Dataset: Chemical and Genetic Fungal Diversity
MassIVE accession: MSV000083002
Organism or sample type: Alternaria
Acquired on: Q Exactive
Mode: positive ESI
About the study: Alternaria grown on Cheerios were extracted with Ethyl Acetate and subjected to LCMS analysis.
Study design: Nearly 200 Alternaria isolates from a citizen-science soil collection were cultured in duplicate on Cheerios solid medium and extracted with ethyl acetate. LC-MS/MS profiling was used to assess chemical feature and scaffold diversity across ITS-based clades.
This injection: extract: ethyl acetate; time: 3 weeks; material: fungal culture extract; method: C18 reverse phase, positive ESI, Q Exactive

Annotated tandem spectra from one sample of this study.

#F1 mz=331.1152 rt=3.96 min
strong (>30%): 331.1147 [precursor]
medium (5-30%): 145.0283 [C9H5O2+] 177.0544 [C10H9O3+] 191.0314 [C8H8NaO4+] 287.1250 [C15H20NaO4+]
weak (<5%): 81.0698 95.0854 [C7H11+] 99.0804 117.0332 123.0803 [C8H11O+] 146.0315 163.0727 [C8H12NaO2+] 178.0578 181.0833 [C8H14NaO3+] 192.0351 255.0649 313.1067
Annotation: Composition C16H20NaO6+; not identified further. Confidence 0.93.

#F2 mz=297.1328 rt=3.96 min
strong (>30%): 59.0494 109.0647 [C7H9O+] 115.0753 [C6H11O2+] 153.0545 [C8H9O3+] 177.0910 [C11H13O2+] 181.0494 [C9H9O4+] 193.1222 [C12H17O2+] 237.1118 [C13H17O4+] 251.1275 [C14H19O4+] 265.1069 [C14H17O5+] 279.1225 [C15H19O5+]
medium (5-30%): 55.0545 57.0701 [C4H9+] 81.0698 95.0855 99.0804 107.0854 111.0439 [C6H7O2+] 121.1011 125.0597 [C7H9O2+] 135.0441 137.0597 [C8H9O2+] 139.0389 [C7H7O3+] 149.0960 [C10H13O+] 161.0807 [C7H13O4+] 163.0388 167.0701 [C9H11O3+] 167.1065 [C10H15O2+] 191.1066 [C12H15O2+] 195.0651 [C10H11O4+] 195.1014 [C11H15O3+] 199.0601 [C9H11O5+] 209.1171 [C12H17O3+] 219.1012 [C13H15O3+] 223.0966 279.2313
Annotation: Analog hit: methyl 2-ethyl-4-[(3R,4R,5S)-5-hydroxy-4,5-dimethyl-2-oxooxolan-3-yl]-2-methyl-3-oxobutanoate | CCC(C)(C(=O)CC1C(=O)OC(C)(O)C1C)C(=O)OC | [M+H-H2O]+ | delta +27.9949 | +CO. Ion formula C15H21O6+. Treat the relationship as a lead only.

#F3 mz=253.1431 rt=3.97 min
strong (>30%): 109.0647 [C7H9O+] 125.0232 [C6H5O3+] 137.0596 [C8H9O2+] 193.1222 [C12H17O2+] 207.1012 [C12H15O3+] 235.0963 253.1432 [precursor]
medium (5-30%): 59.0494 [C3H7O+] 81.0699 [C6H9+] 83.0491 [C5H7O+] 93.0698 [C7H9+] 95.0854 [C7H11+] 115.0753 [C6H11O2+] 125.0597 [C7H9O2+] 133.1011 [C10H13+] 139.0390 [C7H7O3+] 139.0754 [C8H11O2+] 147.0803 [C10H11O+] 147.1167 [C11H15+] 151.0751 [C9H11O2+] 151.1117 [C10H15O+] 165.1271 [C11H17O+] 175.1115 [C12H15O+] 181.0859 [C10H13O3+] 189.0907 [C12H13O2+] 189.1272 [C13H17O+] 191.1066 [C12H15O2+] 193.0861 [C11H13O3+] 194.1262 206.1165 209.1169 [C12H17O3+] 212.1278 220.0731 221.1169 [C13H17O3+] 235.1305 236.0998
Annotation: Composition C14H21O4+; not identified further. Confidence 1.00.

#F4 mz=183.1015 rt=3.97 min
strong (>30%): 183.1014 [precursor]
medium (5-30%): 111.0439 [C6H7O2+] 123.0439 [C7H7O2+] 165.0908 [C10H13O2+]
weak (<5%): 55.0545 [C4H7+] 57.0702 [C4H9+] 67.0543 [C5H7+] 71.0492 [C4H7O+] 72.0807 73.0647 [C4H9O+] 79.0542 [C6H7+] 81.0333 [C5H5O+] 81.0699 [C6H9+] 83.0490 [C5H7O+] 91.0541 [C7H7+] 93.0334 [C6H5O+] 93.0698 [C7H9+] 95.0491 [C6H7O+] 95.0854 [C7H11+] 97.0647 [C6H9O+] 100.0756 105.0697 [C8H9+] 109.0648 [C7H9O+] 109.1011 [C8H13+] 113.9636 119.0854 [C9H11+] 123.0802 [C8H11O+] 124.0471 125.0596 [C7H9O2+] 137.0959 [C9H13O+] 139.0753 [C8H11O2+] 147.0803 [C10H11O+] 166.0960 167.0700 [C9H11O3+]
Annotation: Composition C10H15O3+; not identified further. Confidence 1.00.

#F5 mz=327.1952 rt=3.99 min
strong (>30%): 85.0283 [C4H5O2+] 309.1843 [C21H25O2+] 327.1949 [precursor]
medium (5-30%): 69.0699 [C5H9+] 81.0699 [C6H9+] 95.0491 [C6H7O+] 99.0804 [C6H11O+] 123.0440 [C7H7O2+] 141.0545 [C7H9O3+] 145.1010 [C11H13+] 157.1010 [C12H13+] 159.1167 [C12H15+] 171.1165 [C13H15+] 183.1162 [C14H15+] 187.1480 [C14H19+] 195.1168 [C15H15+] 197.1324 [C15H17+] 199.1116 [C14H15O+] 207.1170 [C16H15+] 209.1323 [C16H17+] 211.1120 [C15H15O+] 211.1449 221.1332 [C17H17+] 223.1479 [C17H19+] 225.1274 [C16H17O+] 237.1637 [C18H21+] 241.1221 [C16H17O2+] 249.1636 [C19H21+] 251.1428 [C18H19O+] 253.1223 [C17H17O2+] 263.1792 [C20H23+] 267.1374 [C18H19O2+] 269.1534 [C18H21O2+] 271.1328 [C17H19O3+] 281.1891 [C20H25O+] 291.1707
Annotation: Composition C21H27O3+; not identified further. Confidence 1.00.

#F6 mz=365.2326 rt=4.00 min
strong (>30%): 109.1011 [C8H13+] 123.0439 [C7H7O2+] 141.0546 [C7H9O3+] 189.1636 [C14H21+] 215.1274 [C11H19O4+] 221.1170 [C13H17O3+] 311.2000 [C21H27O2+] 329.2106 [C21H29O3+] 347.2214 [C21H31O4+]
medium (5-30%): 81.0698 [C6H9+] 93.0697 [C7H9+] 95.0491 [C6H7O+] 95.0855 [C7H11+] 99.0804 [C6H11O+] 105.0699 [C8H9+] 107.0854 [C8H11+] 119.0855 [C9H11+] 121.1011 123.1168 [C9H15+] 125.0960 [C8H13O+] 127.1116 [C8H15O+] 133.1010 [C10H13+] 135.1167 [C10H15+] 145.1010 [C11H13+] 147.1166 [C11H15+] 159.1166 [C12H15+] 185.0959 [C13H13O+] 187.1480 [C14H19+] 203.1064 [C13H15O2+] 207.1744 [C14H23O+] 225.1275 243.1377 293.1888 [C21H25O+] 325.1620 330.2137 348.2242
Annotation: Composition C21H33O5+; not identified further. Confidence 1.00.

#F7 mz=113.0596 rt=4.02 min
strong (>30%): 69.0335 [C4H5O+] 113.0595 [precursor]
medium (5-30%): 67.0543 [C5H7+] 70.0287 71.0491 [C4H7O+] 79.0542 96.0079 96.0806
weak (<5%): 53.0025 57.0337 68.0495 69.0698 [C5H9+] 70.0367 70.0651 72.0807 85.0646 [C5H9O+] 86.0599 95.0491 [C6H7O+] 95.0854 97.0647
Annotation: Composition C6H9O2+; not identified further. Confidence 1.00.
Structure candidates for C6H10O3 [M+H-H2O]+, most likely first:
(Hydroxyethyl)methacrylate, C=C(C)C(=O)OCCO (39%)
something else (61%)

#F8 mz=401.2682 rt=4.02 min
strong (>30%): 81.0698 [C6H9+] 93.0698 [C7H9+] 95.0854 [C7H11+] 107.0854 [C8H11+] 109.1011 [C8H13+] 121.1011 133.1011 [C10H13+] 135.1167 [C10H15+] 149.1323 [C11H17+] 365.2469 383.2577
medium (5-30%): 67.0543 [C5H7+] 105.0698 [C8H9+] 119.0854 [C9H11+] 121.0647 [C8H9O+] 123.0803 [C8H11O+] 123.1167 [C9H15+] 131.0854 [C10H11+] 145.1010 [C11H13+] 147.1167 [C11H15+] 149.0962 [C10H13O+] 151.0752 [C9H11O2+] 157.1009 [C12H13+] 159.1167 [C12H15+] 161.1322 [C12H17+] 171.1166 [C13H15+] 173.1323 [C13H17+] 187.1115 [C13H15O+] 189.1272 199.1478 [C15H19+] 201.1633 213.1634 [C16H21+] 217.1221 231.1377 353.2471 401.2673 [precursor]
Annotation: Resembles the [M+H]+ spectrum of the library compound (COC(=O)C1(C)CCC2(C)CCC3(C)C(=C2C1)CC(=O)C1C2(C)CCC(O)C(C)(C)C2CCC13C, m/z 485.3625); the precursor differs by -C6H12. Ion C25H37O4+, neutral C25H36O4. The formula is firmer than the structure.

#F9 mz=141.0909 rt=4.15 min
strong (>30%): 95.0855 [C7H11+]
medium (5-30%): 67.0543 [C5H7+] 81.0335 [C5H5O+] 81.0699 [C6H9+] 96.0887 123.0803 [C8H11O+] 141.0910 [precursor]
weak (<5%): 55.0545 71.0492 93.0698 [C7H9+] 95.0490 97.0648 99.0440
Annotation: Composition C8H13O2+; not identified further. Confidence 1.00.

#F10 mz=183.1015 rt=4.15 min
strong (>30%): 183.1014 [precursor]
medium (5-30%): 111.0440 [C6H7O2+] 123.0439 [C7H7O2+] 123.0803 [C8H11O+] 165.0909 [C10H13O2+]
weak (<5%): 55.0182 [C3H3O+] 55.0545 [C4H7+] 57.0702 [C4H9+] 59.0494 [C3H7O+] 67.0543 [C5H7+] 71.0492 [C4H7O+] 72.0807 73.0647 [C4H9O+] 79.0542 [C6H7+] 81.0335 [C5H5O+] 81.0698 [C6H9+] 83.0490 [C5H7O+] 91.0543 [C7H7+] 93.0334 [C6H5O+] 93.0698 [C7H9+] 95.0491 [C6H7O+] 95.0855 [C7H11+] 97.0647 [C6H9O+] 99.0440 [C5H7O2+] 105.0699 [C8H9+] 109.0647 [C7H9O+] 109.1010 [C8H13+] 119.0855 [C9H11+] 124.0471 125.0596 [C7H9O2+] 137.0960 [C9H13O+] 139.0754 [C8H11O2+] 147.0803 [C10H11O+] 166.0958 167.0704 [C9H11O3+]
Annotation: Composition C10H15O3+; not identified further. Confidence 1.00.

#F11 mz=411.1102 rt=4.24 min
strong (>30%): 123.0439 [C7H7O2+] 169.0494 [C8H9O4+] 243.0684 [C11H15O4S+]
medium (5-30%): 59.0494 [C3H7O+] 85.0105 [C4H5S+] 113.0418 [C6H9S+] 115.0753 [C6H11O2+] 129.0004 [C5H5O2S+] 167.0337 [C8H7O4+] 199.0786 [C10H15O2S+] 225.0578 [C11H13O3S+] 273.1120 [C16H17O4+]
weak (<5%): 81.0698 [C6H9+] 95.0854 123.0798 124.0473 151.0575 [C9H11S+] 170.0528 179.0524 193.0495 [C10H9O4+] 195.0287 [C9H7O5+] 197.0630 205.0493 205.1332 207.0473 232.0967 244.0714 249.1237 250.1061 305.0110 329.0840 [C18H17O4S+] 333.1808 347.1955 365.2066 375.0890 [C19H19O6S+] 411.1073 [precursor]
Annotation: C19H23O8S+; most likely C19H22O8S as [M+H]+. No structure assigned. Confidence 0.97.
Structure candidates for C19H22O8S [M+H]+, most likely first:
Cyclothiocurvularin A, CC1CCCC2SCC(O)(C(=O)O)C2C(=O)c2c(O)cc(O)cc2CC(=O)O1 (31%)
something else (69%)

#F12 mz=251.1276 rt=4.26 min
strong (>30%): 139.0389 [C7H7O3+] 151.0388 [C8H7O3+] 179.0701 [C10H11O3+] 197.0807 [C10H13O4+] 251.1274 [precursor]
medium (5-30%): 57.0338 [C3H5O+] 83.0491 [C5H7O+] 99.0440 [C5H7O2+] 139.0752 [C8H11O2+] 145.1010 [C11H13+] 151.0750 [C9H11O2+] 153.0909 [C9H13O2+] 167.0700 [C9H11O3+] 168.0779 173.0959 [C12H13O+] 190.0987 191.1064 [C12H15O2+] 205.1220 [C13H17O2+] 209.1170 [C12H17O3+] 233.1169 [C14H17O3+]
weak (<5%): 111.0804 [C7H11O+] 121.0645 135.0804 142.0776 157.1012 161.0594 163.0754 163.1116 174.1037 177.1272 [C12H17O+] 180.0735 187.1117 189.0908 198.0843 201.0908 205.0862
Annotation: Composition C14H19O4+; not identified further. Confidence 1.00.

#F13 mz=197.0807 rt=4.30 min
strong (>30%): 137.0596 [C8H9O2+] 197.0807 [precursor]
medium (5-30%): 81.0699 [C6H9+] 109.0647 [C7H9O+] 125.0232 133.0647 [C9H9O+] 151.0752 [C9H11O2+] 153.0909 181.0857
weak (<5%): 79.0542 [C6H7+] 95.0854 97.0647 105.0699 111.0804 119.0490 [C8H7O+] 123.0440 123.0803 [C8H11O+] 125.0597 138.0630 139.0390 139.0752 142.0498 161.0596 [C10H9O2+] 179.0701 [C10H11O3+] 180.1019
Annotation: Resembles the [M+H]+ spectrum of Terrein (CCCC1CC(=O)C(=O)C1=O, m/z 155.0703); the precursor differs by +C2H2O. That gives C10H12O4 ([M+H]+). The link is tentative. Possibly an in-source product of F12.

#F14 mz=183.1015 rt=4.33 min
strong (>30%): 123.0803 [C8H11O+] 183.1015 [precursor]
medium (5-30%): 59.0494 [C3H7O+] 81.0335 [C5H5O+] 95.0854 [C7H11+] 99.0440 [C5H7O2+] 111.0440 [C6H7O2+] 123.0440 [C7H7O2+] 165.0909 [C10H13O2+]
weak (<5%): 55.0545 [C4H7+] 67.0543 83.0490 93.0698 [C7H9+] 95.0490 [C6H7O+] 119.0855 124.0837 125.0596 137.0960 147.0803
Annotation: Composition C10H15O3+; not identified further. Confidence 1.00.

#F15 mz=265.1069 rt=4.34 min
strong (>30%): 139.0389 [C7H7O3+] 203.1065 [C13H15O2+] 247.0963 [C14H15O4+] 265.1068 [precursor]
medium (5-30%): 83.0491 [C5H7O+] 131.0855 [C10H11+] 135.0440 [C8H7O2+] 159.0803 [C11H11O+] 177.0910 [C11H13O2+] 188.0831 191.1065 [C12H15O2+] 204.1099 219.1013 [C13H15O3+]
weak (<5%): 140.0422 143.0854 160.0880 163.1115 171.0804 173.0958 175.1115 187.0753 215.0696 248.0995
Annotation: Composition C14H17O5+; not identified further. Confidence 1.00.

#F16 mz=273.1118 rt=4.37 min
strong (>30%): 81.0698 [C6H9+] 177.0544 [C10H9O3+] 189.0544 [C11H9O3+] 193.0493 [C10H9O4+] 205.0493 [C11H9O4+] 273.1120 [precursor]
medium (5-30%): 55.0545 [C4H7+] 79.0542 [C6H7+] 105.0698 [C8H9+] 149.0595 [C9H9O2+] 151.0388 [C8H7O3+] 161.0594 [C10H9O2+] 163.0387 [C9H7O3+] 179.0337 [C9H7O4+] 190.0606 191.0700 [C11H11O3+] 199.0752 [C13H11O2+] 219.0648 [C12H11O4+] 227.1062 [C15H15O2+] 245.1169 [C15H17O3+] 255.1012 [C16H15O3+]
weak (<5%): 82.0731 123.0439 147.0438 163.0751 165.0545 175.0390 177.0202 178.0578 181.0495 [C9H9O4+] 194.0529 198.0673 203.0337 203.0700 [C12H11O3+] 206.0527 231.0650
Annotation: Composition C16H17O4+; not identified further. Confidence 1.00.

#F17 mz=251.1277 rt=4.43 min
strong (>30%): 99.0440 [C5H7O2+] 233.1170 [C14H17O3+] 251.1275 [precursor]
medium (5-30%): 57.0701 [C4H9+] 107.0854 [C8H11+] 127.0753 [C7H11O2+] 145.1011 [C11H13+] 151.0389 [C8H7O3+] 153.0908 [C9H13O2+] 155.0701 [C8H11O3+] 173.0960 [C12H13O+] 177.0545 [C10H9O3+] 179.0701 [C10H11O3+] 187.1116 [C13H15O+] 191.1064 [C12H15O2+] 197.0806 [C10H13O4+] 205.1222 [C13H17O2+] 215.1065 [C14H15O2+] 234.1203
weak (<5%): 57.0337 81.0698 83.0491 85.0648 93.0698 97.0648 109.0646 121.0647 125.0596 139.0388 139.0751 149.0596 159.1168 163.1116 165.0909 [C10H13O2+] 208.1095 209.1169
Annotation: C14H19O4+; most likely C14H18O4 as [M+H]+. No structure assigned. Confidence 0.83.

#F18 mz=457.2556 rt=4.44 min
strong (>30%): 457.2556 [precursor]
medium (5-30%): 191.0677 [C9H12NaO3+] 192.0754 301.1407 [C16H22NaO4+] 302.1477 [C16H23NaO4+•] 439.2449 [C25H36NaO5+]
weak (<5%): 93.0311 [C4H6NaO+] 95.0856 [C7H11+] 123.0804 161.0576 173.0572 [C9H10NaO2+] 177.0883 [C9H14NaO2+] 178.0963 190.0593 273.1462 283.1301 287.1252 315.1561 [C17H24NaO4+] 346.1747 347.1828 [C18H28NaO5+] 440.2484
Annotation: C25H38NaO6+; most likely C25H38O6 as [M+Na]+. No structure assigned. Confidence 0.95.
